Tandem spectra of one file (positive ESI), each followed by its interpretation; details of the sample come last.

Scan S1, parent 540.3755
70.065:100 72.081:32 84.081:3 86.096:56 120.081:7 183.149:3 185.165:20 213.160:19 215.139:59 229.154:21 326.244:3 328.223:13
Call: Ion C27H50N5O6+, likely [M+H]+ of C27H49N5O6; structure open. Estimated probability 0.98. Retention 4.6 min.
Annotated peaks: m/z 70.065 C4H8N+; m/z 72.081 C4H10N+; m/z 86.096 C5H12N+; m/z 120.081 C8H10N+; m/z 185.165 C10H21N2O+; m/z 213.160 C11H21N2O2+; m/z 215.139 C10H19N2O3+; m/z 229.154 C11H21N2O3+; m/z 328.223 C16H30N3O4+

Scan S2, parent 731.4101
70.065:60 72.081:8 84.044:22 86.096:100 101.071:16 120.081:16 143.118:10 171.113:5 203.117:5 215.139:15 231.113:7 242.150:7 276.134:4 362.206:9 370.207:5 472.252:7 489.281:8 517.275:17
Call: Ion C35H55N8O9+, likely [M+H]+ of C35H54N8O9; structure open. Likely class: Polypeptides. Estimated probability 0.96. Retention 4.6 min.
Annotated peaks: m/z 70.065 C4H8N+; m/z 72.081 C4H10N+; m/z 84.044 C4H6NO+; m/z 86.096 C5H12N+; m/z 101.071 C4H9N2O+; m/z 120.081 C8H10N+; m/z 143.118 C7H15N2O+; m/z 171.113 C8H15N2O2+; m/z 203.117 C12H15N2O+; m/z 215.139 C10H19N2O3+; m/z 231.113 C13H15N2O2+; m/z 242.150 C11H20N3O3+; m/z 276.134 C14H18N3O3+; m/z 517.275 C25H37N6O6+

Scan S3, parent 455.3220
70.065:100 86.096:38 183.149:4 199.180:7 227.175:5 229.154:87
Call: Composition C23H43N4O5+; not identified further. Likely class: Polypeptides. Estimated probability 1.00. Retention 4.6 min.
Annotated peaks: m/z 70.065 C4H8N+; m/z 86.096 C5H12N+; m/z 183.149 C10H19N2O+; m/z 199.180 C11H23N2O+; m/z 227.175 C12H23N2O2+; m/z 229.154 C11H21N2O3+

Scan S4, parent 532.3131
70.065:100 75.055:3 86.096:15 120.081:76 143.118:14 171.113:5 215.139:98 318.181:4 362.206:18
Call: Ion C27H42N5O6+, likely [M+H]+ of C27H41N5O6; structure open. Likely class: Polypeptides. Estimated probability 0.97. Retention 4.7 min.
Chance of each structure for C27H41N5O6 [M+H]+: CCC(C)C(NC(=O)CN)C(=O)NC(Cc1ccccc1)C(=O)N1CCCC1C(=O)NC(C(=O)O)C(C)C (in silico) (0.18); none of these (0.82)
Annotated peaks: m/z 70.065 C4H8N+; m/z 86.096 C5H12N+; m/z 120.081 C8H10N+; m/z 143.118 C7H15N2O+; m/z 171.113 C8H15N2O2+; m/z 215.139 C10H19N2O3+; m/z 362.206 C19H28N3O4+

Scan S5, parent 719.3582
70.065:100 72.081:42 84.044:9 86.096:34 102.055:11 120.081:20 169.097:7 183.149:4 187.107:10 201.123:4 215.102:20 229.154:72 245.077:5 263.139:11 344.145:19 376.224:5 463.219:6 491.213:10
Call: Ion C34H51N6O11+, likely [M+H]+ of C34H50N6O11; structure open. Likely class: Polypeptides. Estimated probability 0.96. Retention 4.5 min.
Chance of each structure for C34H50N6O11 [M+H]+: CCC(C)C(NC(=O)C1CCCN1C(=O)C(Cc1ccccc1)NC(=O)C(CCC(=O)O)NC(=O)C(CC(=O)O)NC(=O)C(N)C(C)C)C(=O)O (in silico) (0.20); none of these (0.80)
Annotated peaks: m/z 70.065 C4H8N+; m/z 72.081 C4H10N+; m/z 84.044 C4H6NO+; m/z 86.096 C5H12N+; m/z 102.055 C4H8NO2+; m/z 120.081 C8H10N+; m/z 169.097 C8H13N2O2+; m/z 187.107 C8H15N2O3+; m/z 215.102 C9H15N2O4+; m/z 229.154 C11H21N2O3+; m/z 245.077 C9H13N2O6+; m/z 263.139 C14H19N2O3+; m/z 344.145 C14H22N3O7+; m/z 376.224 C20H30N3O4+; m/z 463.219 C22H31N4O7+; m/z 491.213 C23H31N4O8+

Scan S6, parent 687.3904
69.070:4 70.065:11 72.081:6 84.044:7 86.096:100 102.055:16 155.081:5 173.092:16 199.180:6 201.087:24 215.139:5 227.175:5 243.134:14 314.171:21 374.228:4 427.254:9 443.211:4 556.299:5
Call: Ion C31H55N6O11+, likely [M+H]+ of C31H54N6O11; structure open. Likely class: Carboxylic acids and derivatives. Estimated probability 0.99. Retention 4.6 min.
Annotated peaks: m/z 69.070 C5H9+; m/z 70.065 C4H8N+; m/z 72.081 C4H10N+; m/z 84.044 C4H6NO+; m/z 86.096 C5H12N+; m/z 102.055 C4H8NO2+; m/z 155.081 C7H11N2O2+; m/z 173.092 C7H13N2O3+; m/z 199.180 C11H23N2O+; m/z 201.087 C8H13N2O4+; m/z 215.139 C10H19N2O3+; m/z 227.175 C12H23N2O2+; m/z 243.134 C11H19N2O4+; m/z 314.171 C14H24N3O5+; m/z 374.228 C17H32N3O6+

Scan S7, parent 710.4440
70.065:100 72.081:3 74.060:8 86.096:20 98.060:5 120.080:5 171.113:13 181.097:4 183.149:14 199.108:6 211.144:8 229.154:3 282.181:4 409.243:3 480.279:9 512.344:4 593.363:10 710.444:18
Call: Ion C34H60N7O9+, likely [M+H]+ of C34H59N7O9; structure open. Likely class: Polypeptides. Estimated probability 0.91. Retention 4.7 min.
Annotated peaks: m/z 70.065 C4H8N+; m/z 74.060 C3H8NO+; m/z 86.096 C5H12N+; m/z 98.060 C5H8NO+; m/z 120.080 C8H10N+; m/z 171.113 C8H15N2O2+; m/z 183.149 C10H19N2O+; m/z 199.108 C9H15N2O3+; m/z 211.144 C11H19N2O2+; m/z 282.181 C14H24N3O3+; m/z 710.444 precursor

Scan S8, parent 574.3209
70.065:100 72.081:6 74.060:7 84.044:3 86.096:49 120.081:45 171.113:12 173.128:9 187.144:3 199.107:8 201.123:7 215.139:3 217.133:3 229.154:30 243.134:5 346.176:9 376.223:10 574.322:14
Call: Ion C29H44N5O7+, likely [M+H]+ of C29H43N5O7; structure open. Likely class: Polypeptides. Estimated probability 0.99. Retention 4.6 min.
Annotated peaks: m/z 70.065 C4H8N+; m/z 72.081 C4H10N+; m/z 74.060 C3H8NO+; m/z 86.096 C5H12N+; m/z 120.081 C8H10N+; m/z 171.113 C8H15N2O2+; m/z 173.128 C8H17N2O2+; m/z 199.107 C9H15N2O3+; m/z 201.123 C9H17N2O3+; m/z 229.154 C11H21N2O3+; m/z 243.134 C11H19N2O4+; m/z 346.176 C18H24N3O4+; m/z 376.223 C20H30N3O4+; m/z 574.322 precursor

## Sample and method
Sample origin: Mus musculus
Acquired on: Q Exactive
Study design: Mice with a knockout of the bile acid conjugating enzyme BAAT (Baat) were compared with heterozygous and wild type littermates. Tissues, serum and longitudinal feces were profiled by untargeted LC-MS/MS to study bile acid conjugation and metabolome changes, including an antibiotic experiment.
Genotype: wild type
Extract: 70% methanol
Material: duodenum
Study: BAAT knockout mouse metabolome
